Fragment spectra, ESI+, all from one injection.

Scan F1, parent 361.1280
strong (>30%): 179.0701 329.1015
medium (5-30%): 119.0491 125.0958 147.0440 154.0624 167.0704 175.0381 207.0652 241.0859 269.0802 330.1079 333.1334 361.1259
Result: C19H21O7+; most likely C19H20O7 as [M+H]+. No structure assigned. Elutes at 242 s.
Peaks:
  m/z 119.0491 C8H7O+
  m/z 125.0958 C8H13O+
  m/z 147.0440 C9H7O2+
  m/z 167.0704 C9H11O3+
  m/z 175.0381 C10H7O3+
  m/z 179.0701 C10H11O3+
  m/z 207.0652 C11H11O4+
  m/z 241.0859 C15H13O3+
  m/z 269.0802 C16H13O4+ (C3H8O3 lost)
  m/z 329.1015 C18H17O6+ (CH4O lost)
  m/z 333.1334 C18H21O6+ (CO lost)
  m/z 361.1259 C19H21O7+ (precursor)

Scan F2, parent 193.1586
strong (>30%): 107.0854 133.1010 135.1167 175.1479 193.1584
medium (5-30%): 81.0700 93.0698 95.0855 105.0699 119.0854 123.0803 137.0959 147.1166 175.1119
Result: C13H21O+; most likely C13H20O as [M+H]+. No structure assigned. Elutes at 244 s.
Peaks:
  m/z 81.0700 C6H9+
  m/z 93.0698 C7H9+
  m/z 95.0855 C7H11+ (C6H10O lost)
  m/z 105.0699 C8H9+ (C5H12O lost)
  m/z 107.0854 C8H11+ (C5H10O lost)
  m/z 119.0854 C9H11+ (C4H10O lost)
  m/z 123.0803 C8H11O+ (C5H10 lost)
  m/z 133.1010 C10H13+ (C3H8O lost)
  m/z 135.1167 C10H15+ (C3H6O lost)
  m/z 137.0959 C9H13O+ (C4H8 lost)
  m/z 147.1166 C11H15+ (C2H6O lost)
  m/z 175.1479 C13H19+ (H2O lost)
  m/z 193.1584 C13H21O+ (precursor)
Structure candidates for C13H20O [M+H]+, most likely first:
  Ionone, CC(=O)C=CC1C(C)=CCCC1(C)C (7%)
  1-(3-methyl-6-prop-1-en-2-ylcyclohex-2-en-1-yl)propan-2-one, C=C(C)C1CCC(C)=CC1CC(C)=O (5%)
  pseudoionone, CC(=O)C=CC=C(C)CCC=C(C)C (4%)
  other (84%)

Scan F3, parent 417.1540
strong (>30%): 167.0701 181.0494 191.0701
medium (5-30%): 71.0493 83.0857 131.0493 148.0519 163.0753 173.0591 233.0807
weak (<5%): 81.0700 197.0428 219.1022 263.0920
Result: Composition C22H25O8+; not identified further. Class: Furanoid lignans. Elutes at 245 s.
Peaks:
  m/z 71.0493 C4H7O+
  m/z 83.0857 C6H11+
  m/z 131.0493 C9H7O+
  m/z 163.0753 C10H11O2+
  m/z 167.0701 C9H11O3+
  m/z 173.0591 C11H9O2+
  m/z 181.0494 C9H9O4+
  m/z 191.0701 C11H11O3+
  m/z 219.1022 C13H15O3+
  m/z 233.0807 C13H13O4+
  m/z 263.0920 C14H15O5+

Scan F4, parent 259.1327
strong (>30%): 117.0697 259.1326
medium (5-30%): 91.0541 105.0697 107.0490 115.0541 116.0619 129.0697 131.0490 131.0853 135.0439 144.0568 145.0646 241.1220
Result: Composition C16H19O3+; not identified further. Elutes at 249 s.
Peaks:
  m/z 91.0541 C7H7+
  m/z 105.0697 C8H9+
  m/z 107.0490 C7H7O+
  m/z 115.0541 C9H7+
  m/z 116.0619 C9H8+•
  m/z 117.0697 C9H9+
  m/z 129.0697 C10H9+
  m/z 131.0490 C9H7O+
  m/z 131.0853 C10H11+
  m/z 135.0439 C8H7O2+
  m/z 144.0568 C10H8O+•
  m/z 145.0646 C10H9O+
  m/z 241.1220 C16H17O2+ (H2O lost)
  m/z 259.1326 C16H19O3+ (precursor)

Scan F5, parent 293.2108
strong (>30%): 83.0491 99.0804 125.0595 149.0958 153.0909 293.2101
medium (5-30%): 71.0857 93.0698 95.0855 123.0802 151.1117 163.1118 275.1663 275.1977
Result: C18H29O3+; most likely C18H28O3 as [M+H]+. No structure assigned. Elutes at 249 s.
Peaks:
  m/z 71.0857 C5H11+
  m/z 83.0491 C5H7O+
  m/z 93.0698 C7H9+
  m/z 95.0855 C7H11+
  m/z 99.0804 C6H11O+
  m/z 123.0802 C8H11O+
  m/z 125.0595 C7H9O2+
  m/z 149.0958 C10H13O+
  m/z 151.1117 C10H15O+
  m/z 153.0909 C9H13O2+
  m/z 163.1118 C11H15O+
  m/z 293.2101 C18H29O3+ (precursor)

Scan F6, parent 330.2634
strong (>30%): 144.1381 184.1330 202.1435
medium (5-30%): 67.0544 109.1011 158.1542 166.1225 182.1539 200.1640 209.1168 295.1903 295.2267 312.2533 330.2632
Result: Composition C18H36NO4+; not identified further. Elutes at 251 s.
Peaks:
  m/z 67.0544 C5H7+
  m/z 109.1011 C8H13+
  m/z 144.1381 C8H18NO+
  m/z 158.1542 C9H20NO+
  m/z 166.1225 C10H16NO+
  m/z 182.1539 C11H20NO+
  m/z 184.1330 C10H18NO2+
  m/z 200.1640 C11H22NO2+
  m/z 202.1435 C10H20NO3+
  m/z 295.2267 C18H31O3+ (H2O + NH3 lost)
  m/z 312.2533 C18H34NO3+ (H2O lost)
  m/z 330.2632 C18H36NO4+ (precursor)

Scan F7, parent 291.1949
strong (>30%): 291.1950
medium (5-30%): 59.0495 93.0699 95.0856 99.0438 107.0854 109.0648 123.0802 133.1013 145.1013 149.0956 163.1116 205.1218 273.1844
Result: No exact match. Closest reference: Isopetasol, CC(C)=C1CC2(C)C(=CC1=O)CCC(O)C2C ([M+H]+ 235.1693), shifted by +56.0262 (+C3H4O). Likely C18H26O3, observed as [M+H]+. The scaffold is a hypothesis. Elutes at 252 s.
Peaks:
  m/z 93.0699 C7H9+
  m/z 95.0856 C7H11+
  m/z 99.0438 C5H7O2+
  m/z 107.0854 C8H11+
  m/z 109.0648 C7H9O+
  m/z 123.0802 C8H11O+
  m/z 133.1013 C10H13+
  m/z 145.1013 C11H13+
  m/z 149.0956 C10H13O+
  m/z 163.1116 C11H15O+
  m/z 205.1218 C13H17O2+ (C5H10O lost)
  m/z 273.1844 C18H25O2+ (H2O lost)
  m/z 291.1950 C18H27O3+ (precursor)

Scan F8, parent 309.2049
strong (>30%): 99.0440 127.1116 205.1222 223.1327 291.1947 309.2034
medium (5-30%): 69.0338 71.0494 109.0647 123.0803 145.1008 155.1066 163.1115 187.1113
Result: Not annotated. Elutes at 254 s.

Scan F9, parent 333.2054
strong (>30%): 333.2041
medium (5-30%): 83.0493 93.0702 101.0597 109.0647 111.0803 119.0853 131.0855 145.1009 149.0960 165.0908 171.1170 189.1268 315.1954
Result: Composition C20H29O4+; not identified further. Elutes at 255 s.
Peaks:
  m/z 83.0493 C5H7O+
  m/z 93.0702 C7H9+
  m/z 101.0597 C5H9O2+
  m/z 109.0647 C7H9O+
  m/z 111.0803 C7H11O+
  m/z 119.0853 C9H11+
  m/z 131.0855 C10H11+
  m/z 145.1009 C11H13+
  m/z 149.0960 C10H13O+
  m/z 165.0908 C10H13O2+
  m/z 171.1170 C13H15+
  m/z 189.1268 C13H17O+
  m/z 315.1954 C20H27O3+ (H2O lost)
  m/z 333.2041 C20H29O4+ (precursor)

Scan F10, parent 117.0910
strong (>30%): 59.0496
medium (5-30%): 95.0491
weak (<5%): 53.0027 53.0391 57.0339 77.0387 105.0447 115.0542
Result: Composition C6H13O2+; not identified further. Elutes at 256 s.
Peaks:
  m/z 59.0496 C3H7O+ (C3H6O lost)

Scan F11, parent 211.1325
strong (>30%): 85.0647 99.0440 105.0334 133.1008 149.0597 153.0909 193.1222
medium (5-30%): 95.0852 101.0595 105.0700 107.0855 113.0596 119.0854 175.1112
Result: Composition C12H19O3+; not identified further. Elutes at 257 s.
Peaks:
  m/z 85.0647 C5H9O+
  m/z 95.0852 C7H11+
  m/z 99.0440 C5H7O2+
  m/z 101.0595 C5H9O2+
  m/z 105.0334 C7H5O+
  m/z 105.0700 C8H9+
  m/z 107.0855 C8H11+
  m/z 113.0596 C6H9O2+ (C6H10O lost)
  m/z 119.0854 C9H11+ (C3H8O3 lost)
  m/z 133.1008 C10H13+ (C2H6O3 lost)
  m/z 149.0597 C9H9O2+ (C3H10O lost)
  m/z 153.0909 C9H13O2+ (C3H6O lost)
  m/z 175.1112 C12H15O+ (2 H2O lost)
  m/z 193.1222 C12H17O2+ (H2O lost)

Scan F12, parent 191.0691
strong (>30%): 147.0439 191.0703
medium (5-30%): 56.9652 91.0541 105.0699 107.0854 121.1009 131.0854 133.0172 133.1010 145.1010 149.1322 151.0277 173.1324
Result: Composition C11H11O3+; not identified further. Elutes at 258 s.
Peaks:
  m/z 91.0541 C7H7+
  m/z 105.0699 C8H9+ (C3H2O3 lost)
  m/z 107.0854 C8H11+ (C3O3 lost)
  m/z 147.0439 C9H7O2+ (C2H4O lost)
  m/z 191.0703 C11H11O3+ (precursor)

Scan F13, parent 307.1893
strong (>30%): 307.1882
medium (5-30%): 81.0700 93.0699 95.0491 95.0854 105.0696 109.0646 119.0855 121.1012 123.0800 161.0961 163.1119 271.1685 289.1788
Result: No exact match. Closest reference: FA 18:3;O2 ([M+H-H2O]+ 293.2111), shifted by +13.9793 (+O -H2). Ion formula C18H27O4+. Treat the relationship as a lead only. Elutes at 258 s.
Peaks:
  m/z 81.0700 C6H9+
  m/z 93.0699 C7H9+
  m/z 95.0491 C6H7O+
  m/z 95.0854 C7H11+
  m/z 105.0696 C8H9+
  m/z 109.0646 C7H9O+
  m/z 119.0855 C9H11+
  m/z 121.1012 C9H13+
  m/z 123.0800 C8H11O+
  m/z 161.0961 C11H13O+
  m/z 163.1119 C11H15O+
  m/z 289.1788 C18H25O3+ (H2O lost)
  m/z 307.1882 C18H27O4+ (precursor)

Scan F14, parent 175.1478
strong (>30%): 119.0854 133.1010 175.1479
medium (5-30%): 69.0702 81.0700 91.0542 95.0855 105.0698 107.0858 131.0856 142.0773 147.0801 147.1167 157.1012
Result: Composition C13H19+; not identified further. Elutes at 259 s.
Peaks:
  m/z 69.0702 C5H9+
  m/z 81.0700 C6H9+ (C7H10 lost)
  m/z 91.0542 C7H7+ (C6H12 lost)
  m/z 95.0855 C7H11+ (C6H8 lost)
  m/z 105.0698 C8H9+ (C5H10 lost)
  m/z 107.0858 C8H11+ (C5H8 lost)
  m/z 119.0854 C9H11+ (C4H8 lost)
  m/z 131.0856 C10H11+ (C3H8 lost)
  m/z 133.1010 C10H13+ (C3H6 lost)
  m/z 147.1167 C11H15+ (C2H4 lost)
  m/z 175.1479 C13H19+ (precursor)
Structure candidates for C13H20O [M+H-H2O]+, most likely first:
  2,5,5-trimethyl-1,3,6,7-tetrahydronaphthalen-2-ol, CC1(O)CC=C2C(=CCCC2(C)C)C1 (12%)
  CC1=CC2=CC(O)CC(C)(C)C2CC1 (in silico) (3%)
  other (85%)

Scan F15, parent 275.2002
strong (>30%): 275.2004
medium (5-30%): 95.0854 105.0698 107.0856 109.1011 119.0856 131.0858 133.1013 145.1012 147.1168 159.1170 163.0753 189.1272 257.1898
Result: Composition C18H27O2+; not identified further. Elutes at 259 s.
Peaks:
  m/z 95.0854 C7H11+
  m/z 105.0698 C8H9+
  m/z 107.0856 C8H11+
  m/z 109.1011 C8H13+
  m/z 119.0856 C9H11+
  m/z 131.0858 C10H11+
  m/z 133.1013 C10H13+
  m/z 145.1012 C11H13+
  m/z 147.1168 C11H15+
  m/z 159.1170 C12H15+
  m/z 163.0753 C10H11O2+
  m/z 189.1272 C13H17O+ (C5H10O lost)
  m/z 257.1898 C18H25O+ (H2O lost)
  m/z 275.2004 C18H27O2+ (precursor)

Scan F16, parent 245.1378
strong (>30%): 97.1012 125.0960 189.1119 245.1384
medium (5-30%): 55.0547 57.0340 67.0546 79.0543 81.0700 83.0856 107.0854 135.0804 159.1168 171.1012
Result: Composition C12H21O5+; not identified further. Elutes at 260 s.
Peaks:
  m/z 55.0547 C4H7+
  m/z 57.0340 C3H5O+
  m/z 67.0546 C5H7+
  m/z 79.0543 C6H7+
  m/z 81.0700 C6H9+
  m/z 83.0856 C6H11+
  m/z 97.1012 C7H13+
  m/z 107.0854 C8H11+
  m/z 125.0960 C8H13O+
  m/z 135.0804 C9H11O+
  m/z 171.1012 C9H15O3+ (C3H6O2 lost)
  m/z 189.1119 C9H17O4+ (C3H4O lost)
  m/z 245.1384 C12H21O5+ (precursor)

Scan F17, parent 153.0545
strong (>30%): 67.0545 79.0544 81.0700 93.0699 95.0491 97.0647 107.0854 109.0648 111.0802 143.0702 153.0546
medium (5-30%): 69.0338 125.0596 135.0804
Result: Composition C8H9O3+; not identified further. Elutes at 261 s.
Peaks:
  m/z 67.0545 C5H7+ (C3H2O3 lost)
  m/z 69.0338 C4H5O+ (C4H4O2 lost)
  m/z 79.0544 C6H7+ (C2H2O3 lost)
  m/z 81.0700 C6H9+ (C2O3 lost)
  m/z 95.0491 C6H7O+ (C2H2O2 lost)
  m/z 97.0647 C6H9O+ (C2O2 lost)
  m/z 109.0648 C7H9O+ (CO2 lost)
  m/z 125.0596 C7H9O2+ (CO lost)
  m/z 153.0546 C8H9O3+ (precursor)

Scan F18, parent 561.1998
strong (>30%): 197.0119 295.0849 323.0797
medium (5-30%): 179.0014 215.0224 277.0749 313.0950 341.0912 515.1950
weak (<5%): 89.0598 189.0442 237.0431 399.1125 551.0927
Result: Not annotated. Elutes at 262 s.

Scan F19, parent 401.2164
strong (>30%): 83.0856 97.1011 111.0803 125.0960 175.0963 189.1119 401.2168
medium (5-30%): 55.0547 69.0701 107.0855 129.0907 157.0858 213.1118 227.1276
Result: Ion formula probably C20H33O8+. Elutes at 263 s.
Peaks:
  m/z 55.0547 C4H7+
  m/z 69.0701 C5H9+
  m/z 83.0856 C6H11+
  m/z 97.1011 C7H13+
  m/z 107.0855 C8H11+
  m/z 111.0803 C7H11O+
  m/z 125.0960 C8H13O+
  m/z 129.0907 C7H13O2+
  m/z 157.0858 C8H13O3+
  m/z 175.0963 C8H15O4+
  m/z 189.1119 C9H17O4+
  m/z 213.1118 C11H17O4+
  m/z 227.1276 C12H19O4+
  m/z 401.2168 C20H33O8+ (precursor)

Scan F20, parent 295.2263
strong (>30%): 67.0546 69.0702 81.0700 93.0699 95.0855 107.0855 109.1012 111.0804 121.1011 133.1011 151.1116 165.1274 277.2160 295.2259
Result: Composition C18H31O3+; not identified further. Elutes at 263 s.
Peaks:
  m/z 67.0546 C5H7+
  m/z 69.0702 C5H9+
  m/z 81.0700 C6H9+
  m/z 93.0699 C7H9+
  m/z 95.0855 C7H11+
  m/z 107.0855 C8H11+
  m/z 109.1012 C8H13+
  m/z 111.0804 C7H11O+
  m/z 121.1011 C9H13+
  m/z 133.1011 C10H13+
  m/z 151.1116 C10H15O+
  m/z 165.1274 C11H17O+
  m/z 277.2160 C18H29O2+ (H2O lost)
  m/z 295.2259 C18H31O3+ (precursor)

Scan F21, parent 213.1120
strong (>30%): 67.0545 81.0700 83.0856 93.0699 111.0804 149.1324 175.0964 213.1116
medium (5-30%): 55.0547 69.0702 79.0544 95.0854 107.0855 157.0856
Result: Composition C11H17O4+; not identified further. Elutes at 265 s.
Peaks:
  m/z 55.0547 C4H7+
  m/z 67.0545 C5H7+
  m/z 69.0702 C5H9+
  m/z 79.0544 C6H7+
  m/z 81.0700 C6H9+
  m/z 83.0856 C6H11+
  m/z 93.0699 C7H9+
  m/z 95.0854 C7H11+
  m/z 107.0855 C8H11+
  m/z 111.0804 C7H11O+
  m/z 157.0856 C8H13O3+ (C3H4O lost)
  m/z 175.0964 C8H15O4+ (C3H2 lost)
  m/z 213.1116 C11H17O4+ (precursor)

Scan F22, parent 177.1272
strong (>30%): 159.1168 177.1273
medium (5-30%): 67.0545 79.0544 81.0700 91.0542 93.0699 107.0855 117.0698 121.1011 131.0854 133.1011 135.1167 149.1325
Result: Composition C12H17O+; not identified further. Elutes at 266 s.
Peaks:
  m/z 67.0545 C5H7+
  m/z 79.0544 C6H7+ (C6H10O lost)
  m/z 81.0700 C6H9+ (C6H8O lost)
  m/z 91.0542 C7H7+ (C5H10O lost)
  m/z 93.0699 C7H9+ (C5H8O lost)
  m/z 107.0855 C8H11+ (C4H6O lost)
  m/z 117.0698 C9H9+ (C3H8O lost)
  m/z 121.1011 C9H13+ (C3H4O lost)
  m/z 131.0854 C10H11+ (C2H6O lost)
  m/z 133.1011 C10H13+ (C2H4O lost)
  m/z 135.1167 C10H15+ (C2H2O lost)
  m/z 149.1325 C11H17+ (CO lost)
  m/z 159.1168 C12H15+ (H2O lost)
  m/z 177.1273 C12H17O+ (precursor)

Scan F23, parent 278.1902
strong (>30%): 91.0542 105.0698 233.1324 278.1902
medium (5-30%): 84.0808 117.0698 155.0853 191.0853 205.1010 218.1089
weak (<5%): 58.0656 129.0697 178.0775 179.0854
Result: Level 2: Amitriptyline | C20H23N | [M+H]+ | CN(C)CCC=C1c2ccccc2CCc2ccccc21 A positional isomer or stereoisomer could give the same spectrum. Compound class: Benzenoids > Dibenzocycloheptenes. Elutes at 266 s.
Peaks:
  m/z 58.0656 C3H8N+ dimethyliminium
  m/z 84.0808 C5H10N+
  m/z 91.0542 C7H7+ benzyl/tropylium
  m/z 105.0698 C8H9+
  m/z 117.0698 C9H9+
  m/z 129.0697 C10H9+
  m/z 155.0853 C12H11+
  m/z 179.0854 C14H11+ (C6H13N lost)
  m/z 191.0853 C15H11+ (C5H13N lost)
  m/z 205.1010 C16H13+ from *C=C1c2ccccc2CCc2ccccc21
  m/z 218.1089 C17H14+•
  m/z 233.1324 C18H17+ (C2H7N lost)
  m/z 278.1902 C20H24N+ (precursor)

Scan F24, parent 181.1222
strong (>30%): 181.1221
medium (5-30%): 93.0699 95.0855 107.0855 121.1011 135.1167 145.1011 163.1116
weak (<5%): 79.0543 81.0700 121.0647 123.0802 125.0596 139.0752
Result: Dihydroactinidiolide, C11H16O2, [M+H]+, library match (level 2). SMILES CC1(C)CCCC2(C)OC(=O)C=C12. (Benzofurans). Elutes at 266 s.
Peaks:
  m/z 79.0543 C6H7+
  m/z 81.0700 C6H9+
  m/z 93.0699 C7H9+ (C4H8O2 lost)
  m/z 95.0855 C7H11+ (C4H6O2 lost)
  m/z 107.0855 C8H11+ (C3H6O2 lost)
  m/z 121.0647 C8H9O+ (C3H8O lost)
  m/z 121.1011 C9H13+ (C2H4O2 lost)
  m/z 123.0802 C8H11O+ (C3H6O lost)
  m/z 125.0596 C7H9O2+ (C4H8 lost)
  m/z 135.1167 C10H15+ (CH2O2 lost)
  m/z 139.0752 C8H11O2+ (C3H6 lost)
  m/z 145.1011 C11H13+ (2 H2O lost)
  m/z 163.1116 C11H15O+ (H2O lost)
  m/z 181.1221 C11H17O2+ (precursor)

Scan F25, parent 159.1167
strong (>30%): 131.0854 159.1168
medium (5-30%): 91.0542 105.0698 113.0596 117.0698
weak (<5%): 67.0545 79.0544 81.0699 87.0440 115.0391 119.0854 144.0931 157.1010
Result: Composition C12H15+; not identified further. Elutes at 267 s.
Peaks:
  m/z 67.0545 C5H7+ (C7H8 lost)
  m/z 79.0544 C6H7+ (C6H8 lost)
  m/z 81.0699 C6H9+ (C6H6 lost)
  m/z 91.0542 C7H7+ (C5H8 lost)
  m/z 105.0698 C8H9+ (C4H6 lost)
  m/z 117.0698 C9H9+ (C3H6 lost)
  m/z 119.0854 C9H11+ (C3H4 lost)
  m/z 131.0854 C10H11+ (C2H4 lost)
  m/z 144.0931 C11H12+•
  m/z 159.1168 C12H15+ (precursor)

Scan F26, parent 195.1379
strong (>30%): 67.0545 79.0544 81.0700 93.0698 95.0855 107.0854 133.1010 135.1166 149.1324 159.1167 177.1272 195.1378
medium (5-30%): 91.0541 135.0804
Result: Composition C12H19O2+; not identified further. Elutes at 267 s.
Peaks:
  m/z 67.0545 C5H7+
  m/z 79.0544 C6H7+
  m/z 81.0700 C6H9+
  m/z 91.0541 C7H7+
  m/z 93.0698 C7H9+
  m/z 95.0855 C7H11+
  m/z 107.0854 C8H11+ (C4H8O2 lost)
  m/z 133.1010 C10H13+ (C2H6O2 lost)
  m/z 135.0804 C9H11O+ (C3H8O lost)
  m/z 135.1166 C10H15+ (C2H4O2 lost)
  m/z 149.1324 C11H17+ (CH2O2 lost)
  m/z 159.1167 C12H15+ (2 H2O lost)
  m/z 177.1272 C12H17O+ (H2O lost)
  m/z 195.1378 C12H19O2+ (precursor)

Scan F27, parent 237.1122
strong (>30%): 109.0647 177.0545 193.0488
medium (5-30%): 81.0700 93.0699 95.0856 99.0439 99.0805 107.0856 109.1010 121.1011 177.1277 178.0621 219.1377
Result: Composition C13H17O4+; not identified further. Elutes at 268 s.
Peaks:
  m/z 81.0700 C6H9+
  m/z 93.0699 C7H9+
  m/z 95.0856 C7H11+
  m/z 99.0439 C5H7O2+
  m/z 99.0805 C6H11O+
  m/z 107.0856 C8H11+
  m/z 109.0647 C7H9O+
  m/z 109.1010 C8H13+
  m/z 121.1011 C9H13+
  m/z 177.0545 C10H9O3+ (C3H8O lost)
  m/z 178.0621 C10H10O3+•
  m/z 193.0488 C10H9O4+ (C3H8 lost)

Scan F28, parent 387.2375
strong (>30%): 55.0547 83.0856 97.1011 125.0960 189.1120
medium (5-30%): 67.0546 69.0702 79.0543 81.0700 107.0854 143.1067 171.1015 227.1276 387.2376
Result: Composition C20H35O7+; not identified further. Elutes at 268 s.
Peaks:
  m/z 55.0547 C4H7+
  m/z 67.0546 C5H7+
  m/z 69.0702 C5H9+
  m/z 79.0543 C6H7+
  m/z 81.0700 C6H9+
  m/z 83.0856 C6H11+
  m/z 97.1011 C7H13+
  m/z 107.0854 C8H11+
  m/z 125.0960 C8H13O+
  m/z 143.1067 C8H15O2+
  m/z 171.1015 C9H15O3+
  m/z 189.1120 C9H17O4+
  m/z 227.1276 C12H19O4+
  m/z 387.2376 C20H35O7+ (precursor)

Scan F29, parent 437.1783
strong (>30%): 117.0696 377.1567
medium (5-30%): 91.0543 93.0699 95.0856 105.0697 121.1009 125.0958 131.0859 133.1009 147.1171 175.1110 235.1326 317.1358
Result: C20H30NaO9+; most likely C20H30O9 as [M+Na]+. No structure assigned. Elutes at 269 s.
Peaks:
  m/z 91.0543 C7H7+
  m/z 93.0699 C7H9+
  m/z 95.0856 C7H11+
  m/z 105.0697 C8H9+
  m/z 117.0696 C9H9+
  m/z 121.1009 C9H13+
  m/z 125.0958 C8H13O+
  m/z 131.0859 C10H11+
  m/z 133.1009 C10H13+
  m/z 147.1171 C11H15+
  m/z 175.1110 C12H15O+
  m/z 235.1326 C14H19O3+
  m/z 317.1358 C16H22NaO5+
  m/z 377.1567 C18H26NaO7+ (C2H4O2 lost)

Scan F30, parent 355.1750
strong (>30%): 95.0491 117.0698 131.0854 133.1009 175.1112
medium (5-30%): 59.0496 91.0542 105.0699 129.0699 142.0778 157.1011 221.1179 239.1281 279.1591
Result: C18H27O7+; most likely C18H26O7 as [M+H]+. No structure assigned. Elutes at 269 s.
Peaks:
  m/z 59.0496 C3H7O+
  m/z 91.0542 C7H7+
  m/z 95.0491 C6H7O+
  m/z 105.0699 C8H9+
  m/z 117.0698 C9H9+
  m/z 129.0699 C10H9+
  m/z 131.0854 C10H11+
  m/z 133.1009 C10H13+
  m/z 142.0778 C11H10+•
  m/z 157.1011 C12H13+
  m/z 175.1112 C12H15O+
  m/z 221.1179 C13H17O3+
  m/z 239.1281 C13H19O4+
  m/z 279.1591 C16H23O4+ (C2H4O3 lost)

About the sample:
MS platform: Q Exactive
This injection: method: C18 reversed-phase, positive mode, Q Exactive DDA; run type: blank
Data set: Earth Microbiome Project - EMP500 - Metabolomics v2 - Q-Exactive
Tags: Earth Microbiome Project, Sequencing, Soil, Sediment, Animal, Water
